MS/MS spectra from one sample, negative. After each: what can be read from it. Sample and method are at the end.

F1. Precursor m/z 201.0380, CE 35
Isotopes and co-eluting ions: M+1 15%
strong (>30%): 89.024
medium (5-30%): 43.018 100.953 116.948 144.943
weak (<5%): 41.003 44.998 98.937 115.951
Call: Composition C6H10NaO6-; not identified further. This ion alone may not settle the call. Retention 1.6 min.
Peak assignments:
  43.018 C2H3O- (C4H7NaO5 lost)
  89.024 C3H5O3- (C3H5NaO3 lost)

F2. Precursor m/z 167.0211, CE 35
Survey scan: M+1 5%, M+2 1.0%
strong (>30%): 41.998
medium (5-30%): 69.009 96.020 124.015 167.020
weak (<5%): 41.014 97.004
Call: Putatively Uric acid (C5H4N4O3, [M-H]-): Oc1nc(O)c2nc(O)[nH]c2n1. (Imidazopyrimidines). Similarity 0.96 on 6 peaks. Retention 1.6 min.
Peak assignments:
  41.998 CNO- (C4H3N3O2 lost)
  69.009 C2HN2O- (C3H2N2O2 lost)
  96.020 C3H2N3O- (C2HNO2 lost)
  97.004 C3HN2O2- (C2H2N2O lost)
  124.015 C4H2N3O2- (HNCO lost)
  167.020 C5H3N4O3- (precursor)

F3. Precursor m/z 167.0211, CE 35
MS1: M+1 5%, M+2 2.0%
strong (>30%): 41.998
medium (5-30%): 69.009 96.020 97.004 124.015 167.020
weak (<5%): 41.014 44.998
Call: Neutral formula C5H4N4O3 ([M-H]-); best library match Uric acid, SMILES Oc1nc(O)c2nc(O)[nH]c2n1. Compound class: Organoheterocyclic compounds / Imidazopyrimidines. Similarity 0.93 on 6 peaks. Retention 1.6 min.
Peak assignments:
  41.998 CNO- (C4H3N3O2 lost)
  69.009 C2HN2O- (C3H2N2O2 lost)
  96.020 C3H2N3O- (C2HNO2 lost)
  97.004 C3HN2O2- (C2H2N2O lost)
  124.015 C4H2N3O2- (HNCO lost)
  167.020 C5H3N4O3- (precursor)

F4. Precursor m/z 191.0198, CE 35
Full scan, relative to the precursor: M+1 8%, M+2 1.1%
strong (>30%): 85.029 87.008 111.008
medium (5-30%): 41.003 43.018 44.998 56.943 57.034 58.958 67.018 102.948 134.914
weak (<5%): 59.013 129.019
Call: Level 2: Citric acid | C6H8O7 | [M-H]- | O=C(O)CC(O)(CC(=O)O)C(=O)O. Belongs to Carboxylic acids and derivatives. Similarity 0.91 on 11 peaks. Retention 1.7 min.
Peak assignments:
  41.003 C2HO- (C4H6O6 lost)
  43.018 C2H3O- (C4H4O6 lost)
  44.998 CHO2- (C5H6O5 lost)
  57.034 C3H5O- (C3H2O6 lost)
  59.013 C2H3O2- acetate or sugar cross-ring ion
  67.018 C4H3O- (C2H4O6 lost)
  85.029 C4H5O2- (C2H2O5 lost)
  87.008 C3H3O3- (C3H4O4 lost)
  111.008 C5H3O3- (CH4O4 lost)
  129.019 C5H5O4- (CH2O3 lost)

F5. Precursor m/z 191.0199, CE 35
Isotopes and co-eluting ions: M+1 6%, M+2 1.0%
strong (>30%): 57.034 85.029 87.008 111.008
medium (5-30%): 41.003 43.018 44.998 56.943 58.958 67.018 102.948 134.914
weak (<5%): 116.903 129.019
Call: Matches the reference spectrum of Citric acid. Formula C6H8O7, ion [M-H]-, structure O=C(O)CC(O)(CC(=O)O)C(=O)O. (Organic acids and derivatives > Carboxylic acids and derivatives). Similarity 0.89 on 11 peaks. Retention 1.8 min.
Peak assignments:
  41.003 C2HO- (C4H6O6 lost)
  43.018 C2H3O- (C4H4O6 lost)
  44.998 CHO2- (C5H6O5 lost)
  57.034 C3H5O- (C3H2O6 lost)
  67.018 C4H3O- (C2H4O6 lost)
  85.029 C4H5O2- (C2H2O5 lost)
  87.008 C3H3O3- (C3H4O4 lost)
  111.008 C5H3O3- (CH4O4 lost)
  129.019 C5H5O4- (CH2O3 lost)

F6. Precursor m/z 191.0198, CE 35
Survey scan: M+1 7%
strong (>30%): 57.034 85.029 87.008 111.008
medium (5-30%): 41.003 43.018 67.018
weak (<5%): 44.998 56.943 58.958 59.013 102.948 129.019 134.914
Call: C6H8O7, seen as [M-H]-. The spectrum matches Citric acid, O=C(O)CC(O)(CC(=O)O)C(=O)O (MSI level 2). Compound class: Organic acids and derivatives / Carboxylic acids and derivatives. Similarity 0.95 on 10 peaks. Retention 1.8 min.
Peak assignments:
  41.003 C2HO- (C4H6O6 lost)
  43.018 C2H3O- (C4H4O6 lost)
  57.034 C3H5O- (C3H2O6 lost)
  59.013 C2H3O2- acetate or sugar cross-ring ion
  67.018 C4H3O- (C2H4O6 lost)
  85.029 C4H5O2- (C2H2O5 lost)
  87.008 C3H3O3- (C3H4O4 lost)
  111.008 C5H3O3- (CH4O4 lost)
  129.019 C5H5O4- (CH2O3 lost)

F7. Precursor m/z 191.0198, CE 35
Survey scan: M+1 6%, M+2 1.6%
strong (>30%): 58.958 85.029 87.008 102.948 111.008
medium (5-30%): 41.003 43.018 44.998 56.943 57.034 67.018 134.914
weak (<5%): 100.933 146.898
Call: C6H8O7, [M-H]-: Citric acid or an isomer (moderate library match). O=C(O)CC(O)(CC(=O)O)C(=O)O. Belongs to Organic acids and derivatives > Carboxylic acids and derivatives. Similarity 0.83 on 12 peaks. Retention 1.9 min.
Peak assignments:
  41.003 C2HO- (C4H6O6 lost)
  43.018 C2H3O- (C4H4O6 lost)
  44.998 CHO2- (C5H6O5 lost)
  57.034 C3H5O- (C3H2O6 lost)
  67.018 C4H3O- (C2H4O6 lost)
  85.029 C4H5O2- (C2H2O5 lost)
  87.008 C3H3O3- (C3H4O4 lost)
  111.008 C5H3O3- (CH4O4 lost)

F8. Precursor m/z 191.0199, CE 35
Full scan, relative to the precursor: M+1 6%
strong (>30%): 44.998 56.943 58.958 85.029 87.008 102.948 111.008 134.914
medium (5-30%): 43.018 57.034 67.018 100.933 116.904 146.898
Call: C6H8O7, seen as [M-H]-; assigned to Citric acid, O=C(O)CC(O)(CC(=O)O)C(=O)O. Likely class: Carboxylic acids and derivatives. Retention 1.9 min.
Peak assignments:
  43.018 C2H3O- (C4H4O6 lost)
  44.998 CHO2- (C5H6O5 lost)
  57.034 C3H5O- (C3H2O6 lost)
  67.018 C4H3O- (C2H4O6 lost)
  85.029 C4H5O2- (C2H2O5 lost)
  87.008 C3H3O3- (C3H4O4 lost)
  111.008 C5H3O3- (CH4O4 lost)
Possible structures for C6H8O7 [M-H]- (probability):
  Citric acid, O=C(O)CC(O)(CC(=O)O)C(=O)O: 92%
  not listed: 8%

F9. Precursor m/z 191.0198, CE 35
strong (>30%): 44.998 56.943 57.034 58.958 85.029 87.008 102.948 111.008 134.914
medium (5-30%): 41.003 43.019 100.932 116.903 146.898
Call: C6H8O7, seen as [M-H]-; assigned to Citric acid, O=C(O)CC(O)(CC(=O)O)C(=O)O. Likely class: Carboxylic acids and derivatives. Retention 2.0 min.
Peak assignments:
  41.003 C2HO- (C4H6O6 lost)
  43.019 C2H3O- (C4H4O6 lost)
  44.998 CHO2- (C5H6O5 lost)
  57.034 C3H5O- (C3H2O6 lost)
  85.029 C4H5O2- (C2H2O5 lost)
  87.008 C3H3O3- (C3H4O4 lost)
  111.008 C5H3O3- (CH4O4 lost)
Possible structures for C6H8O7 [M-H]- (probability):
  Citric acid, O=C(O)CC(O)(CC(=O)O)C(=O)O: 91%
  not listed: 9%

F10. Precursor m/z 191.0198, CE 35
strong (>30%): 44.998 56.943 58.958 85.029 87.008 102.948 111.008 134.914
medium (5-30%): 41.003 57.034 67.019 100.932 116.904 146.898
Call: C6H8O7, seen as [M-H]-; assigned to Citric acid, O=C(O)CC(O)(CC(=O)O)C(=O)O. Likely class: Carboxylic acids and derivatives. Retention 2.0 min.
Peak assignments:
  41.003 C2HO- (C4H6O6 lost)
  44.998 CHO2- (C5H6O5 lost)
  57.034 C3H5O- (C3H2O6 lost)
  67.019 C4H3O- (C2H4O6 lost)
  85.029 C4H5O2- (C2H2O5 lost)
  87.008 C3H3O3- (C3H4O4 lost)
  111.008 C5H3O3- (CH4O4 lost)
Possible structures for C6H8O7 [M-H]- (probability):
  Citric acid, O=C(O)CC(O)(CC(=O)O)C(=O)O: 92%
  not listed: 8%

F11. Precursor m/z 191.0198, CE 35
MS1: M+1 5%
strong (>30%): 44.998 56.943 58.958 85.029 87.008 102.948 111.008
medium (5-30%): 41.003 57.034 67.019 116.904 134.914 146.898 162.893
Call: C6H8O7, seen as [M-H]-; assigned to Citric acid, O=C(O)CC(O)(CC(=O)O)C(=O)O. Likely class: Carboxylic acids and derivatives. Retention 2.1 min.
Peak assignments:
  41.003 C2HO- (C4H6O6 lost)
  44.998 CHO2- (C5H6O5 lost)
  57.034 C3H5O- (C3H2O6 lost)
  67.019 C4H3O- (C2H4O6 lost)
  85.029 C4H5O2- (C2H2O5 lost)
  87.008 C3H3O3- (C3H4O4 lost)
  111.008 C5H3O3- (CH4O4 lost)
Possible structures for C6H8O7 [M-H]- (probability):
  Citric acid, O=C(O)CC(O)(CC(=O)O)C(=O)O: 92%
  not listed: 8%

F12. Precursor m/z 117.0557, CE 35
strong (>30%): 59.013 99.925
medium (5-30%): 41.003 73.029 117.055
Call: Composition C5H9O3-; not identified further. Retention 4.2 min.
Peak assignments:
  41.003 C2HO- (C3H8O2 lost)
  59.013 C2H3O2- (C3H6O lost)
  73.029 C3H5O2- (C2H4O lost)
  117.055 C5H9O3- (precursor)

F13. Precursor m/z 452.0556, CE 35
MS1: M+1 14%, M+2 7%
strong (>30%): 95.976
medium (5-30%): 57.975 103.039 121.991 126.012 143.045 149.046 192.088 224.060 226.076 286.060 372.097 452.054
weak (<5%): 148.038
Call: Ion C13H18N5O9S2-, likely [M-H]- of C13H19N5O9S2; structure open. Likely class: Carboxylic acids and derivatives. Retention 5.7 min.
Peak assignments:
  57.975 CNS-
  103.039 C4H7O3-
  121.991 C2H4NO3S-
  126.012 C4H4N3S-
  143.045 C5H7N2O3-
  224.060 C8H10N5OS-
  226.076 C8H12N5OS-
  286.060 C9H12N5O4S- (C4H6O5S lost)
  372.097 C13H18N5O6S- (SO3 lost)
  452.054 C13H18N5O9S2- (precursor)
Possible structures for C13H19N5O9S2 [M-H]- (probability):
  SQ 26, CC(NS(=O)(=O)O)C(NC(=O)C(=NOC(C)(C)C(=O)O)c1csc(N)n1)C(=O)O: 47%
  not listed: 53%

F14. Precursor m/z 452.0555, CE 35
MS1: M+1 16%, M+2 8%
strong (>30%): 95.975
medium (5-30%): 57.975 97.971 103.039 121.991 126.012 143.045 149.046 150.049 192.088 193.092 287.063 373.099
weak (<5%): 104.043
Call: Ion C13H18N5O9S2-, likely [M-H]- of C13H19N5O9S2; structure open. Likely class: Carboxylic acids and derivatives. Retention 5.7 min.
Peak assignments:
  57.975 CNS-
  103.039 C4H7O3-
  121.991 C2H4NO3S-
  126.012 C4H4N3S-
  143.045 C5H7N2O3-
  193.092 C11H15NS-•
  287.063 C10H15N4O2S2- (C3H3NO7 lost)
Possible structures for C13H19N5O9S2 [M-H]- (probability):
  SQ 26, CC(NS(=O)(=O)O)C(NC(=O)C(=NOC(C)(C)C(=O)O)c1csc(N)n1)C(=O)O: 50%
  not listed: 50%

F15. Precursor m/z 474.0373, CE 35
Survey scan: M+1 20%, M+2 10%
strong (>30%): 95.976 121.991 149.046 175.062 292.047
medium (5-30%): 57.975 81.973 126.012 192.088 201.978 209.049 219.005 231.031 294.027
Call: Ion C13H17N5NaO9S2-, likely [M+Na-2H]- of C13H19N5O9S2; structure open. Likely class: Carboxylic acids and derivatives. This ion alone may not settle the call. Retention 5.7 min.
Peak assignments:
  57.975 CNS-
  81.973 CHNNaS-
  121.991 C2H4NO3S-
  126.012 C4H4N3S-
  192.088 C8H10N5O-

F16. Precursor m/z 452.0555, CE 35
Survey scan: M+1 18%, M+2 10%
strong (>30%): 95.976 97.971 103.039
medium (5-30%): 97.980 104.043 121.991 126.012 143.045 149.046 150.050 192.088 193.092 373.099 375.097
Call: Ion C13H18N5O9S2-, likely [M-H]- of C13H19N5O9S2; structure open. Likely class: Carboxylic acids and derivatives. Retention 5.8 min.
Peak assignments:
  103.039 C4H7O3-
  121.991 C2H4NO3S-
  126.012 C4H4N3S-
  143.045 C5H7N2O3-
  150.050 C9H10S-•
  193.092 C11H15NS-•
Possible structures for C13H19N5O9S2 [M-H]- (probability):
  SQ 26, CC(NS(=O)(=O)O)C(NC(=O)C(=NOC(C)(C)C(=O)O)c1csc(N)n1)C(=O)O: 50%
  not listed: 50%

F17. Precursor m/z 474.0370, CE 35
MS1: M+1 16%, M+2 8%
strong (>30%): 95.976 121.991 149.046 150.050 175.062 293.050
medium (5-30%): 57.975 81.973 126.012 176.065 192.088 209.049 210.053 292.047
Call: Ion C13H17N5NaO9S2-, likely [M+Na-2H]- of C13H19N5O9S2; structure open. Likely class: Carboxylic acids and derivatives. This ion alone may not settle the call. Retention 5.8 min.
Peak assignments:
  57.975 CNS-
  81.973 CHNNaS-
  121.991 C2H4NO3S-
  126.012 C4H4N3S-
  150.050 C9H10S-•
  176.065 C3H11N3NaO4-
  192.088 C8H10N5O-
  210.053 C11H9NNaO2-

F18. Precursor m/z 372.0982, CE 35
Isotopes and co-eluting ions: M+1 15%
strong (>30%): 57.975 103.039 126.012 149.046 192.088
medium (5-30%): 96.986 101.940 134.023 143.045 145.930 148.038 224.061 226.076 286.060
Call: Ion C13H18N5O6S-, likely [M-H]- of C13H19N5O6S; structure open. Likely class: Carboxylic acids and derivatives. Retention 5.8 min.
Peak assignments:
  57.975 CNS-
  96.986 C3HN2S-
  103.039 C4H7O3-
  126.012 C4H4N3S-
  134.023 C7H4NO2-
  143.045 C5H7N2O3-
  148.038 C6H4N4O-•
  149.046 C6H5N4O-
  192.088 C8H10N5O- (C5H8O5S lost)
  224.061 C10H12N2O2S-•
  226.076 C8H12N5OS- (C5H6O5 lost)
  286.060 C9H12N5O4S- (C4H6O2 lost)
Possible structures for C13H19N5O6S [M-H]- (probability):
  CC(N)C(NC(=O)C(=NOC(C)(C)C(=O)O)c1csc(N)n1)C(=O)O: 52%
  not listed: 48%

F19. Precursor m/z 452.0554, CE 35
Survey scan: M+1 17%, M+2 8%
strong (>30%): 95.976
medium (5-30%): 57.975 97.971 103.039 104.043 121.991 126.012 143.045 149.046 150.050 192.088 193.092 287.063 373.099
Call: Ion C13H18N5O9S2-, likely [M-H]- of C13H19N5O9S2; structure open. Likely class: Carboxylic acids and derivatives. Retention 5.8 min.
Peak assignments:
  57.975 CNS-
  103.039 C4H7O3-
  121.991 C2H4NO3S-
  126.012 C4H4N3S-
  143.045 C5H7N2O3-
  193.092 C11H15NS-•
Possible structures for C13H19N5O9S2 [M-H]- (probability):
  SQ 26, CC(NS(=O)(=O)O)C(NC(=O)C(=NOC(C)(C)C(=O)O)c1csc(N)n1)C(=O)O: 50%
  not listed: 50%

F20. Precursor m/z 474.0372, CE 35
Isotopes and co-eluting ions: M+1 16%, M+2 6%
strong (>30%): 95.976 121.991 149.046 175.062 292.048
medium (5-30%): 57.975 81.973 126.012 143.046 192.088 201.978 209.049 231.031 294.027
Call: Ion C13H17N5NaO9S2-, likely [M+Na-2H]- of C13H19N5O9S2; structure open. Likely class: Carboxylic acids and derivatives. This ion alone may not settle the call. Retention 5.8 min.
Peak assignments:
  57.975 CNS-
  81.973 CHNNaS-
  121.991 C2H4NO3S-
  126.012 C4H4N3S-
  143.046 C5H7N2O3-
  192.088 C8H10N5O-

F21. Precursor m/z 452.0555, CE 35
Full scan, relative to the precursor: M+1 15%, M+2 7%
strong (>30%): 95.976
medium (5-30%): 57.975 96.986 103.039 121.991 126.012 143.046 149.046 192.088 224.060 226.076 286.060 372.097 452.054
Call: Ion C13H18N5O9S2-, likely [M-H]- of C13H19N5O9S2; structure open. Likely class: Carboxylic acids and derivatives. Retention 5.9 min.
Peak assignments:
  57.975 CNS-
  96.986 C3HN2S-
  103.039 C4H7O3-
  121.991 C2H4NO3S-
  126.012 C4H4N3S-
  143.046 C5H7N2O3-
  224.060 C8H10N5OS-
  226.076 C8H12N5OS-
  286.060 C9H12N5O4S- (C4H6O5S lost)
  372.097 C13H18N5O6S- (SO3 lost)
  452.054 C13H18N5O9S2- (precursor)
Possible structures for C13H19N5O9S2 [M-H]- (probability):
  SQ 26, CC(NS(=O)(=O)O)C(NC(=O)C(=NOC(C)(C)C(=O)O)c1csc(N)n1)C(=O)O: 47%
  not listed: 53%

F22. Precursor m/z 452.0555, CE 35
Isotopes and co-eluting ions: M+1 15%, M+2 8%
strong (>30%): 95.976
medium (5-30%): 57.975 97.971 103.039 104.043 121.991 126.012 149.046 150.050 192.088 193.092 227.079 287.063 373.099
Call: Ion C13H18N5O9S2-, likely [M-H]- of C13H19N5O9S2; structure open. Likely class: Carboxylic acids and derivatives. Retention 5.9 min.
Peak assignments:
  57.975 CNS-
  103.039 C4H7O3-
  121.991 C2H4NO3S-
  126.012 C4H4N3S-
  193.092 C11H15NS-•
Possible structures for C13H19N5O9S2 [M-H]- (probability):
  SQ 26, CC(NS(=O)(=O)O)C(NC(=O)C(=NOC(C)(C)C(=O)O)c1csc(N)n1)C(=O)O: 50%
  not listed: 50%

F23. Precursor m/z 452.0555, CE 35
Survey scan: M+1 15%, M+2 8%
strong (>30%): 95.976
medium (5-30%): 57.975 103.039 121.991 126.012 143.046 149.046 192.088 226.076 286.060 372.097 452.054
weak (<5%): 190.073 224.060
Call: Ion C13H18N5O9S2-, likely [M-H]- of C13H19N5O9S2; structure open. Likely class: Carboxylic acids and derivatives. Retention 5.9 min.
Peak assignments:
  57.975 CNS-
  103.039 C4H7O3-
  121.991 C2H4NO3S-
  126.012 C4H4N3S-
  143.046 C5H7N2O3-
  224.060 C8H10N5OS-
  226.076 C8H12N5OS-
  286.060 C9H12N5O4S- (C4H6O5S lost)
  372.097 C13H18N5O6S- (SO3 lost)
  452.054 C13H18N5O9S2- (precursor)
Possible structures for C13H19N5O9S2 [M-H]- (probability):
  SQ 26, CC(NS(=O)(=O)O)C(NC(=O)C(=NOC(C)(C)C(=O)O)c1csc(N)n1)C(=O)O: 47%
  not listed: 53%

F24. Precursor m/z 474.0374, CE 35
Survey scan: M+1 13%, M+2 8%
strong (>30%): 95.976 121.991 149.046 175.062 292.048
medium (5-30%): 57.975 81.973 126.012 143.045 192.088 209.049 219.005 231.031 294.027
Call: Ion C13H17N5NaO9S2-, likely [M+Na-2H]- of C13H19N5O9S2; structure open. Likely class: Carboxylic acids and derivatives. This ion alone may not settle the call. Retention 5.9 min.
Peak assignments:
  57.975 CNS-
  81.973 CHNNaS-
  121.991 C2H4NO3S-
  126.012 C4H4N3S-
  143.045 C5H7N2O3-
  192.088 C8H10N5O-

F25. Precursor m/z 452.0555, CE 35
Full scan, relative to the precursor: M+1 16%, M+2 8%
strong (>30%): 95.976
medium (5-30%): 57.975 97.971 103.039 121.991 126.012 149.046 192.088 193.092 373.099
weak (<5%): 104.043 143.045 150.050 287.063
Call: Ion C13H18N5O9S2-, likely [M-H]- of C13H19N5O9S2; structure open. Likely class: Carboxylic acids and derivatives. Retention 5.9 min.
Peak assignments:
  57.975 CNS-
  103.039 C4H7O3-
  121.991 C2H4NO3S-
  126.012 C4H4N3S-
  143.045 C5H7N2O3-
Possible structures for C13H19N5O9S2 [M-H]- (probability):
  SQ 26, CC(NS(=O)(=O)O)C(NC(=O)C(=NOC(C)(C)C(=O)O)c1csc(N)n1)C(=O)O: 50%
  not listed: 50%

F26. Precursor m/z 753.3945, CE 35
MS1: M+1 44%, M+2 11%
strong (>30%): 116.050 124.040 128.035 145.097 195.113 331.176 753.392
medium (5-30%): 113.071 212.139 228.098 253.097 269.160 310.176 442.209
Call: Level 4: C40H53F3N6O5 | [M-H]-. Retention 6.0 min.
Peak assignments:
  113.071 C5H9N2O-
  116.050 C8H6N-
  124.040 C6H6NO2-
  128.035 C5H6NO3-
  145.097 C6H13N2O2-
  195.113 C10H15N2O2-
  212.139 C10H18N3O2-
  228.098 C9H14N3O4-
  253.097 C15H13N2O2-
  269.160 C12H21N4O3-
  753.392 C40H52F3N6O5- (precursor)

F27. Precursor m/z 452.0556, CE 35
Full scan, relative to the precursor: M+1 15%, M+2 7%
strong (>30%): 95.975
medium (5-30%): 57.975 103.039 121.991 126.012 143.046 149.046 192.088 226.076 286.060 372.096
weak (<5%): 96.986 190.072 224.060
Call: Ion C13H18N5O9S2-, likely [M-H]- of C13H19N5O9S2; structure open. Likely class: Carboxylic acids and derivatives. Retention 6.0 min.
Peak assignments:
  57.975 CNS-
  96.986 C3HN2S-
  103.039 C4H7O3-
  121.991 C2H4NO3S-
  126.012 C4H4N3S-
  143.046 C5H7N2O3-
  224.060 C8H10N5OS-
  226.076 C8H12N5OS-
  286.060 C9H12N5O4S- (C4H6O5S lost)
  372.096 C13H18N5O6S- (SO3 lost)
Possible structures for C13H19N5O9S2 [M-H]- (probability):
  SQ 26, CC(NS(=O)(=O)O)C(NC(=O)C(=NOC(C)(C)C(=O)O)c1csc(N)n1)C(=O)O: 47%
  not listed: 53%

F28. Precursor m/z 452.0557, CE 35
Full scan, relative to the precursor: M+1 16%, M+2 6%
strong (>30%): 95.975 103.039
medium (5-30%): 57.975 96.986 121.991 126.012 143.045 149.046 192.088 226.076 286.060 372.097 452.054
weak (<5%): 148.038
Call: Ion C13H18N5O9S2-, likely [M-H]- of C13H19N5O9S2; structure open. Likely class: Carboxylic acids and derivatives. Retention 6.1 min.
Peak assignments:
  57.975 CNS-
  96.986 C3HN2S-
  103.039 C4H7O3-
  121.991 C2H4NO3S-
  126.012 C4H4N3S-
  143.045 C5H7N2O3-
  226.076 C8H12N5OS-
  286.060 C9H12N5O4S- (C4H6O5S lost)
  372.097 C13H18N5O6S- (SO3 lost)
  452.054 C13H18N5O9S2- (precursor)
Possible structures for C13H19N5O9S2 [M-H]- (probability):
  SQ 26, CC(NS(=O)(=O)O)C(NC(=O)C(=NOC(C)(C)C(=O)O)c1csc(N)n1)C(=O)O: 47%
  not listed: 53%

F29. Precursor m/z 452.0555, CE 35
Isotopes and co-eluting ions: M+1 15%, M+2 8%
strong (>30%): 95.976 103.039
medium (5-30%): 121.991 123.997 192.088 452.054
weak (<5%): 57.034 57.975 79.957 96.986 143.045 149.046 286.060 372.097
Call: Ion C13H18N5O9S2-, likely [M-H]- of C13H19N5O9S2; structure open. Likely class: Carboxylic acids and derivatives. Retention 6.1 min.
Peak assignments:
  103.039 C4H7O3-
  121.991 C2H4NO3S-
  123.997 C4H2N3S-
  372.097 C13H18N5O6S- (SO3 lost)
  452.054 C13H18N5O9S2- (precursor)
Possible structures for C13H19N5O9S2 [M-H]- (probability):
  SQ 26, CC(NS(=O)(=O)O)C(NC(=O)C(=NOC(C)(C)C(=O)O)c1csc(N)n1)C(=O)O: 47%
  not listed: 53%

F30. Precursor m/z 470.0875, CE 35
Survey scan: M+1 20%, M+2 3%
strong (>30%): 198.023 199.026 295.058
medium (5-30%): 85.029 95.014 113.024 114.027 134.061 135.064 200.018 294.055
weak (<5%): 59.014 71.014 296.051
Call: Ion C18H20N3O10S-, likely [M-H]- of C18H21N3O10S; structure open. Likely class: Organooxygen compounds. Retention 6.1 min.
Peak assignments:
  59.014 C2H3O2-
  71.014 C3H3O2-
  85.029 C4H5O2-
  95.014 C5H3O2-
  113.024 C5H5O3-
  134.061 C8H8NO-
  198.023 C8H8NO3S-
  200.018 C7H6NO6-
  294.055 C14H14O5S-•
  296.051 C11H10N3O7- (C7H10O3S lost)
Possible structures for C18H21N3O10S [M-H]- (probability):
  CC(=O)Nc1ccc(S(=O)(=O)N(c2cc(C)on2)C2OC(C(=O)O)C(O)C(O)C2O)cc1 (in silico): 12%
  not listed: 88%

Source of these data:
Source: Homo sapiens
Instrument: Thermo Orbitrap Fusion Lumos Tribrid
Preparation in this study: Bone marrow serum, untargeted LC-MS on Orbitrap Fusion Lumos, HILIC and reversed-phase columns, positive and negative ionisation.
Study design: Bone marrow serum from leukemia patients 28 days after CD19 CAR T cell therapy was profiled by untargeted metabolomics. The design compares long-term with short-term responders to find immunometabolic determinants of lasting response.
Run details: clinical group: leukemia, long-term responder to CD19 CAR T therapy; method: reversed-phase negative; time: day 28 after CAR T infusion; material: bone marrow serum; treatment: CD19 CAR T cell therapy
Title: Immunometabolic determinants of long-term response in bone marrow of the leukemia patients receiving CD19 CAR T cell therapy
